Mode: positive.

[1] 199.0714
87.044  239 [C4H7O2+]
107.060  167 [C6H7N2+ (loss of C2H4O4)]
112.040  200 [C5H6NO2+ (loss of C3H5NO2)]
135.055  594 [C7H7N2O+ (loss of CH2O2 + H2O)]
153.066  1000 [C7H9N2O2+ (loss of CH2O2)]
154.050  160 [C7H8NO3+ (loss of CH3NO)]
154.098  145
181.061  246 [C8H9N2O3+ (loss of H2O)]
182.045  201 [C8H8NO4+ (loss of NH3)]
199.071  558 [C8H11N2O4+ precursor]
Annotation: C8H11N2O4+; most likely C8H10N2O4 as [M+H]+. No structure assigned. Elutes at 0.3 min.

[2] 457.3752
72.081  49 [C4H10N+]
86.097  197 [C5H12N+]
114.091  263 [C6H12NO+]
140.144  76 [C9H18N+]
171.117  29 [C13H15+]
199.181  200 [C11H23N2O+]
216.208  72 [C11H26N3O+]
439.365  377 [C24H47N4O3+ (loss of H2O)]
440.369  68
457.375  1000 [C24H49N4O4+ precursor]
Annotation: Best formula C24H48N4O4 as [M+H]+; not identified further. Elutes at 2.8 min.

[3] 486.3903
72.081  70 [C4H10N+]
86.097  438 [C5H12N+]
114.091  362 [C6H12NO+]
140.144  68 [C9H18N+]
199.181  245 [C11H23N2O+]
216.207  314 [C11H26N3O+]
338.268  92 [C20H36NO3+]
409.342  75 [C24H45N2O3+ (loss of C2H7NO2)]
468.380  300 [C26H50N3O4+ (loss of H2O)]
486.390  1000 [C26H52N3O5+ precursor]
Annotation: Composition C26H52N3O5+; not identified further. Elutes at 3.8 min.

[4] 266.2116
93.070  224 [C7H9+]
107.085  236 [C8H11+]
121.101  784 [C9H13+]
133.101  438 [C10H13+]
135.117  244 [C10H15+]
137.096  304 [C9H13O+]
213.164  344 [C16H21+ (loss of 2 H2O + NH3)]
231.174  306 [C16H23O+ (loss of H2O + NH3)]
249.185  1000 [C16H25O2+ (loss of NH3)]
266.211  373 [C16H28NO2+ precursor]
Annotation: Composition C16H28NO2+; not identified further. Elutes at 4.0 min.

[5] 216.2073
56.938  44
86.097  1000 [C5H12N+]
108.879  70
114.091  254 [C6H12NO+]
131.118  70 [C6H15N2O+ (loss of C5H11N)]
157.026  444
172.047  250
199.181  365 [C11H23N2O+ (loss of NH3)]
216.207  433 [C11H26N3O+ precursor]
Annotation: C11H26N3O+; most likely C11H25N3O as [M+H]+. No structure assigned. Elutes at 4.1 min.
Structure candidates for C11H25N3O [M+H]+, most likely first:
6-amino-N-(5-aminopentyl)hexanamide, NCCCCCNC(=O)CCCCCN (20%)
not listed (80%)

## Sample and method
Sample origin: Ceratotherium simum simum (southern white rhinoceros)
Acquired on: Q Exactive
Sex: female
Material: feces
Setting: zoo
Latitude and longitude as deposited: 32.88 N, 117.23 W
Extract: methanol-water (1:1)
Method: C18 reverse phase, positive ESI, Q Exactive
Health: healthy
Study: SD Zoo - Rhino fecal samples 2019
MassIVE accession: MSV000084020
